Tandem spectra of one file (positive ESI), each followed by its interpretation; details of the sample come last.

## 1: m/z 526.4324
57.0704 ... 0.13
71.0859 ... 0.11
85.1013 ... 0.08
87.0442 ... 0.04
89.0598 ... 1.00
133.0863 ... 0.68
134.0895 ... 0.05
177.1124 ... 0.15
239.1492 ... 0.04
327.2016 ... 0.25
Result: Likely formula C27H56O8 ([M+NH4]+, ion C27H60NO8+). Class: Organooxygen compounds. Confidence 0.97. tR 379 s.
Structure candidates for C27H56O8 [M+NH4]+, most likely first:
- CCCCCCCCCCCCCOCCOCCOCCOCCOCCOCCOCCO (19%)
- CCCCCCCCCCCC(C)OCCOCCOCCOCCOCCOCCOCCO (in silico) (10%)
- not listed (71%)
Peak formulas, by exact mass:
- 57.0704 C4H9+
- 71.0859 C5H11+
- 85.1013 C6H13+
- 87.0442 C4H7O2+
- 239.1492 C10H23O6+
- 327.2016 C14H31O8+

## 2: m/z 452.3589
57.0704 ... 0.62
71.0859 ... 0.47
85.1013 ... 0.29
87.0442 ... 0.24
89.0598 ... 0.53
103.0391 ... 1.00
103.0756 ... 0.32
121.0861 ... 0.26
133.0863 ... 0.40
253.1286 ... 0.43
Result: Likely formula C23H46O7 ([M+NH4]+, ion C23H50NO7+). Class: Carboxylic acids and derivatives. Confidence 0.98. tR 365 s.
Structure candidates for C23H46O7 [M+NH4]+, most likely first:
- CCCCCCCCCCCCCOCCOCCOCCOCCOCC(=O)O (30%)
- CCCCCCCCCCCCCOC(=O)COCCOCCOCCOCCO (18%)
- not listed (52%)
Peak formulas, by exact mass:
- 57.0704 C4H9+
- 71.0859 C5H11+
- 85.1013 C6H13+
- 87.0442 C4H7O2+
- 89.0598 C4H9O2+
- 103.0391 C4H7O3+
- 103.0756 C5H11O2+
- 121.0861 C5H13O3+
- 133.0863 C6H13O3+
- 253.1286 C10H21O7+

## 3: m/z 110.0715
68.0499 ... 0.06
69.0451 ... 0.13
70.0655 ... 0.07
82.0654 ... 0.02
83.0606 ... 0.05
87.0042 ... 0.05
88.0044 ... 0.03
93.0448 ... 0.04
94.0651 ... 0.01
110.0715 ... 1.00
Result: The ion is C5H8N3+. Confidence 1.00. tR 408 s.
Peak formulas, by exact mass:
- 68.0499 C4H6N+ (CH2N2 lost)
- 69.0451 C3H5N2+ (C2H3N lost)
- 70.0655 C4H8N+ (CN2 lost)
- 83.0606 C4H7N2+ (HCN lost)
- 93.0448 C5H5N2+ (NH3 lost)
- 110.0715 precursor

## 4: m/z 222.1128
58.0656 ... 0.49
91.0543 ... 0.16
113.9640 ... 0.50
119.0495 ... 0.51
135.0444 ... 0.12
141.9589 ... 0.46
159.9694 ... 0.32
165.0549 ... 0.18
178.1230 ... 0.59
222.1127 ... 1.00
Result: The ion is C12H16NO3+. Confidence 1.00. tR 395 s.
Peak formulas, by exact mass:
- 58.0656 C3H8N+
- 91.0543 C7H7+
- 119.0495 C8H7O+
- 135.0444 C8H7O2+ (C4H9NO lost)
- 165.0549 C9H9O3+ (C3H7N lost)
- 178.1230 C11H16NO+ (CO2 lost)
- 222.1127 precursor

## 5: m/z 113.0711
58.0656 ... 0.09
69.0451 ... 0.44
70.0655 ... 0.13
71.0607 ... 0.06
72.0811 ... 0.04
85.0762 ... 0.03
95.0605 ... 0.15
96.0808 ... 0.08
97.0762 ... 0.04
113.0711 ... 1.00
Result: Likely formula C5H8N2O ([M+H]+, ion C5H9N2O+). Confidence 0.84. tR 411 s.
Structure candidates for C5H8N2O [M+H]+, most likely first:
- OCCn1ccnc1 (25%)
- not listed (75%)
Peak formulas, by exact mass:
- 58.0656 C3H8N+ (C2HNO lost)
- 69.0451 C3H5N2+ (C2H4O lost)
- 70.0655 C4H8N+ (HNCO lost)
- 71.0607 C3H7N2+ (C2H2O lost)
- 85.0762 C4H9N2+ (CO lost)
- 95.0605 C5H7N2+ (H2O lost)
- 113.0711 precursor

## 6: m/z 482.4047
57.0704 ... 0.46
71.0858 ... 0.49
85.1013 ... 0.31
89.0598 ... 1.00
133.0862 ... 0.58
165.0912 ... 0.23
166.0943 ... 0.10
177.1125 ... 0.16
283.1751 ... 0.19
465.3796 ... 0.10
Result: Likely formula C25H52O7 ([M+NH4]+, ion C25H56NO7+). Class: Organooxygen compounds. Confidence 0.98. tR 360 s.
Structure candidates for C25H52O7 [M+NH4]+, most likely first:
- CCCCCCCCCCCCCOCCOCCOCCOCCOCCOCCO (30%)
- CC(C)CCCCCCCCCCOCCOCCOCCOCCOCCOCCO (11%)
- not listed (59%)
Peak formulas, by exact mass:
- 57.0704 C4H9+
- 71.0858 C5H11+
- 85.1013 C6H13+
- 165.0912 C10H13O2+
- 283.1751 C12H27O7+
- 465.3796 C25H53O7+ (NH3 lost)

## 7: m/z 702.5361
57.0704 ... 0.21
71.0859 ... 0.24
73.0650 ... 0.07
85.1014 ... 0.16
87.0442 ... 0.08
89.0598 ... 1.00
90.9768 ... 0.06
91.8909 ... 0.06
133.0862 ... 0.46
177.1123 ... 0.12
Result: Likely formula C35H72O12 ([M+NH4]+, ion C35H76NO12+). Class: Organooxygen compounds. Confidence 0.93. tR 376 s.
Structure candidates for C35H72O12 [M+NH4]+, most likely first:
- CCCCCCCCCCCCCOCCOCCOCCOCCOCCOCCOCCOCCOCCOCCOCCO (30%)
- CC(C)CCCCCCCCCCOCCOCCOCCOCCOCCOCCOCCOCCOCCOCCOCCO (8%)
- not listed (62%)
Peak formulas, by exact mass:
- 57.0704 C4H9+
- 71.0859 C5H11+
- 73.0650 C4H9O+
- 85.1014 C6H13+
- 87.0442 C4H7O2+
- 89.0598 C4H9O2+
- 133.0862 C6H13O3+
- 177.1123 C8H17O4+

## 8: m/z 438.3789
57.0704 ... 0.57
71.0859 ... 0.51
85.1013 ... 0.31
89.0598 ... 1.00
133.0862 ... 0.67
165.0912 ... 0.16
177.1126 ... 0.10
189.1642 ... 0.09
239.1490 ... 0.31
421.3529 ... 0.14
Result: Likely formula C23H48O6 ([M+NH4]+, ion C23H52NO6+). Class: Organooxygen compounds. Confidence 0.97. tR 361 s.
Structure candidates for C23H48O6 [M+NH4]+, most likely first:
- 2-[2-[2-[2-(2-tridecoxyethoxy)ethoxy]ethoxy]ethoxy]ethanol, CCCCCCCCCCCCCOCCOCCOCCOCCOCCO (30%)
- not listed (70%)
Peak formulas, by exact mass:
- 57.0704 C4H9+
- 71.0859 C5H11+
- 85.1013 C6H13+
- 165.0912 C10H13O2+
- 189.1642 C14H21+
- 239.1490 C10H23O6+
- 421.3529 C23H49O6+ (NH3 lost)

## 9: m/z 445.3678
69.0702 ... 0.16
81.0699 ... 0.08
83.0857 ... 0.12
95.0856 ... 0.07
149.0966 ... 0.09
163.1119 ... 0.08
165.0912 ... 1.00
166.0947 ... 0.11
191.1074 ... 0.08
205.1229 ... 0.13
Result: The ion is C29H49O3+. Class: Prenol lipids. Confidence 1.00. tR 411 s.
Peak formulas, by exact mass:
- 69.0702 C5H9+
- 81.0699 C6H9+
- 83.0857 C6H11+
- 95.0856 C7H11+
- 149.0966 C10H13O+
- 163.1119 C11H15O+
- 165.0912 C10H13O2+
- 191.1074 C12H15O2+
- 205.1229 C13H17O2+

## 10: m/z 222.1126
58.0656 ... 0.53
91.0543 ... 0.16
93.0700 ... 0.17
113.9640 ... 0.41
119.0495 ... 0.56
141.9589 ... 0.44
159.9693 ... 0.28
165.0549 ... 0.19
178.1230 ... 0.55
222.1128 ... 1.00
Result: The ion is C12H16NO3+. Confidence 1.00. tR 372 s.
Peak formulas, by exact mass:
- 58.0656 C3H8N+
- 91.0543 C7H7+
- 93.0700 C7H9+
- 119.0495 C8H7O+
- 165.0549 C9H9O3+ (C3H7N lost)
- 178.1230 C11H16NO+ (CO2 lost)
- 222.1128 precursor

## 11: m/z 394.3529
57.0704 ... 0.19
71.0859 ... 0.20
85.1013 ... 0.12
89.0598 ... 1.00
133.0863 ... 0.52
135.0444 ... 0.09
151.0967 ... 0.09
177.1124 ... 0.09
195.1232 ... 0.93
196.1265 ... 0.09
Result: Likely formula C21H44O5 ([M+NH4]+, ion C21H48NO5+). Class: Organooxygen compounds. Confidence 0.98. tR 384 s.
Structure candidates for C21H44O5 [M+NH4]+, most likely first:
- 2-[2-[2-(2-tridecoxyethoxy)ethoxy]ethoxy]ethanol, CCCCCCCCCCCCCOCCOCCOCCOCCO (30%)
- 2-[2-[2-[2-(11-methyldodecoxy)ethoxy]ethoxy]ethoxy]ethanol, CC(C)CCCCCCCCCCOCCOCCOCCOCCO (5%)
- not listed (65%)
Peak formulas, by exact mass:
- 57.0704 C4H9+
- 71.0859 C5H11+
- 85.1013 C6H13+
- 151.0967 C6H15O4+
- 195.1232 C8H19O5+

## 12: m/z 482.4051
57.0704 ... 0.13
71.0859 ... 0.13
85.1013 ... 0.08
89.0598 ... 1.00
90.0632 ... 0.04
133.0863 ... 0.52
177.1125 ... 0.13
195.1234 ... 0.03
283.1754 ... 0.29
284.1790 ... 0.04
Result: Likely formula C25H52O7 ([M+NH4]+, ion C25H56NO7+). Class: Organooxygen compounds. Confidence 0.90. tR 382 s.
Structure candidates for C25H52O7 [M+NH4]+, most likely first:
- CCCCCCCCCCCCCOCCOCCOCCOCCOCCOCCO (28%)
- CCCCCCCCCCCC(C)OCCOCCOCCOCCOCCOCCO (in silico) (6%)
- not listed (66%)
Peak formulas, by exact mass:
- 57.0704 C4H9+
- 71.0859 C5H11+
- 85.1013 C6H13+
- 283.1754 C12H27O7+

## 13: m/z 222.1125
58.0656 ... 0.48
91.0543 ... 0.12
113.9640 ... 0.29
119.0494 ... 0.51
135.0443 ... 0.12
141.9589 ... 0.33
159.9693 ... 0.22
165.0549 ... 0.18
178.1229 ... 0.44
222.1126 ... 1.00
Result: The ion is C12H16NO3+. Confidence 1.00. tR 362 s.
Peak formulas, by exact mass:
- 58.0656 C3H8N+
- 91.0543 C7H7+
- 119.0494 C8H7O+
- 135.0443 C8H7O2+ (C4H9NO lost)
- 165.0549 C9H9O3+ (C3H7N lost)
- 178.1229 C11H16NO+ (CO2 lost)
- 222.1126 precursor

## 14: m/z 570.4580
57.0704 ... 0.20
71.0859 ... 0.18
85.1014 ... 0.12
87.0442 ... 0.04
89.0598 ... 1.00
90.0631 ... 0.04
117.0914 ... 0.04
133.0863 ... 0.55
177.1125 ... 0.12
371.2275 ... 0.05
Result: Likely formula C29H60O9 ([M+NH4]+, ion C29H64NO9+). Class: Organooxygen compounds. Confidence 0.93. tR 381 s.
Structure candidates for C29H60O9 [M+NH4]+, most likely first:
- CCCCCCCCCCCC(C)OCCOCCOCCOCCOCCOCCOCCOCCO (26%)
- CCCCCCCCCCCCCOCCOCCOCCOCCOCCOCCOCCOCCO (14%)
- CCCCCCCCCCC(CC)OCCOCCOCCOCCOCCOCCOCCOCCO (in silico) (4%)
- CCCCCCC(CCCCCC)OCCOCCOCCOCCOCCOCCOCCOCCO (in silico) (3%)
- not listed (53%)
Peak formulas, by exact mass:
- 57.0704 C4H9+
- 71.0859 C5H11+
- 85.1014 C6H13+
- 87.0442 C4H7O2+
- 89.0598 C4H9O2+
- 117.0914 C6H13O2+
- 133.0863 C6H13O3+
- 177.1125 C8H17O4+
- 371.2275 C16H35O9+

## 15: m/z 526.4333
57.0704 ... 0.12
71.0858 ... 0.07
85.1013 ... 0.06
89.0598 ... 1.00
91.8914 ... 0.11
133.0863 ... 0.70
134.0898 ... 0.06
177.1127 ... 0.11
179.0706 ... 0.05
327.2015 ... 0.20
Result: Likely formula C27H56O8 ([M+NH4]+, ion C27H60NO8+). Class: Organooxygen compounds. Confidence 0.94. tR 389 s.
Structure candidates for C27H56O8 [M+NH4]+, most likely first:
- CCCCCCCCCCCCCOCCOCCOCCOCCOCCOCCOCCO (19%)
- CCCCCCCCCCCC(C)OCCOCCOCCOCCOCCOCCOCCO (in silico) (10%)
- not listed (71%)
Peak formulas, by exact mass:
- 57.0704 C4H9+
- 71.0858 C5H11+
- 85.1013 C6H13+
- 179.0706 C10H11O3+
- 327.2015 C14H31O8+

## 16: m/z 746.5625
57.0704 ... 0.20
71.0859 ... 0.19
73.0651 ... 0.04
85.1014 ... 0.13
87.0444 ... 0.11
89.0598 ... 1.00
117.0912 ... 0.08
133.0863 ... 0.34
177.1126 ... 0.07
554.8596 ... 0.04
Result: Likely formula C37H76O13 ([M+NH4]+, ion C37H80NO13+). Class: Organooxygen compounds. Confidence 0.96. tR 375 s.
Structure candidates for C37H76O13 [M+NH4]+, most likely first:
- CCCCCCCCCCCCCOCCOCCOCCOCCOCCOCCOCCOCCOCCOCCOCCOCCO (30%)
- CC(C)CCCCCCCCCCOCCOCCOCCOCCOCCOCCOCCOCCOCCOCCOCCOCCO (6%)
- not listed (64%)
Peak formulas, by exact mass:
- 57.0704 C4H9+
- 71.0859 C5H11+
- 85.1014 C6H13+
- 87.0444 C4H7O2+
- 89.0598 C4H9O2+
- 117.0912 C6H13O2+
- 133.0863 C6H13O3+
- 177.1126 C8H17O4+

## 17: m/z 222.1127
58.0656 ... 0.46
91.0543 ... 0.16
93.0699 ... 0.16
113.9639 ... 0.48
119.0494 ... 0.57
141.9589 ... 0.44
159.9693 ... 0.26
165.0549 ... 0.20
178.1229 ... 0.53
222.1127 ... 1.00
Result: The ion is C12H16NO3+. Confidence 1.00. tR 384 s.
Peak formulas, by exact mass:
- 58.0656 C3H8N+
- 91.0543 C7H7+
- 93.0699 C7H9+
- 119.0494 C8H7O+
- 165.0549 C9H9O3+ (C3H7N lost)
- 178.1229 C11H16NO+ (CO2 lost)
- 222.1127 precursor

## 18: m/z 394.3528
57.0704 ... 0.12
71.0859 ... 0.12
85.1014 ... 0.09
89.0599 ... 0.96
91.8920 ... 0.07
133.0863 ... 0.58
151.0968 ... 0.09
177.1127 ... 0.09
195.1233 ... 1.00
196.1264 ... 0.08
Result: Likely formula C21H44O5 ([M+NH4]+, ion C21H48NO5+). Class: Organooxygen compounds. Confidence 0.97. tR 395 s.
Structure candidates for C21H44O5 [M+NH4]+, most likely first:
- 2-[2-[2-(2-tridecoxyethoxy)ethoxy]ethoxy]ethanol, CCCCCCCCCCCCCOCCOCCOCCOCCO (30%)
- 2-[2-[2-[2-(11-methyldodecoxy)ethoxy]ethoxy]ethoxy]ethanol, CC(C)CCCCCCCCCCOCCOCCOCCOCCO (5%)
- not listed (65%)
Peak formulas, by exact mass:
- 57.0704 C4H9+
- 71.0859 C5H11+
- 85.1014 C6H13+
- 151.0968 C6H15O4+
- 195.1233 C8H19O5+

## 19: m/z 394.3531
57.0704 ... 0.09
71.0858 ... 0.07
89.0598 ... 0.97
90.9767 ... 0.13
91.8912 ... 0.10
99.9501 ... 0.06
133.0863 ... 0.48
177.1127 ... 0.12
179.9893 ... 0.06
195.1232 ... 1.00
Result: Likely formula C21H44O5 ([M+NH4]+, ion C21H48NO5+). Class: Organooxygen compounds. Confidence 0.96. tR 412 s.
Structure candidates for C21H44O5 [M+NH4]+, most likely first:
- 2-[2-[2-(2-tridecoxyethoxy)ethoxy]ethoxy]ethanol, CCCCCCCCCCCCCOCCOCCOCCOCCO (13%)
- 2-[2-[2-(2-tridecan-7-yloxyethoxy)ethoxy]ethoxy]ethanol, CCCCCCC(CCCCCC)OCCOCCOCCOCCO (6%)
- CCCCCCCCCCCC(C)OCCOCCOCCOCCO (in silico) (4%)
- not listed (77%)
Peak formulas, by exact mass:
- 57.0704 C4H9+
- 71.0858 C5H11+
- 195.1232 C8H19O5+

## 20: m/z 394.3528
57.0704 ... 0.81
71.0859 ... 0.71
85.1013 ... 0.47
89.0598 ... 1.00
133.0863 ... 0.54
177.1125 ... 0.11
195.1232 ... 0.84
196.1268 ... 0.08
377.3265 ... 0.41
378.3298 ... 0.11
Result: Likely formula C21H44O5 ([M+NH4]+, ion C21H48NO5+). Class: Organooxygen compounds. Confidence 0.99. tR 363 s.
Structure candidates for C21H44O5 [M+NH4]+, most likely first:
- 2-[2-[2-(2-tridecoxyethoxy)ethoxy]ethoxy]ethanol, CCCCCCCCCCCCCOCCOCCOCCOCCO (30%)
- 2-[2-[2-[2-(11-methyldodecoxy)ethoxy]ethoxy]ethoxy]ethanol, CC(C)CCCCCCCCCCOCCOCCOCCOCCO (5%)
- not listed (65%)
Peak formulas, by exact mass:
- 57.0704 C4H9+
- 71.0859 C5H11+
- 85.1013 C6H13+
- 195.1232 C8H19O5+
- 377.3265 C21H45O5+ (NH3 lost)

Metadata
Organism or sample type: Homo sapiens
Acquired on: Q Exactive
Study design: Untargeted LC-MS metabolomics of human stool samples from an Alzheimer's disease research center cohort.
Material: stool
Study: U19 Stanford ADRC Samples
Tags: metabolomics, stool samples
MassIVE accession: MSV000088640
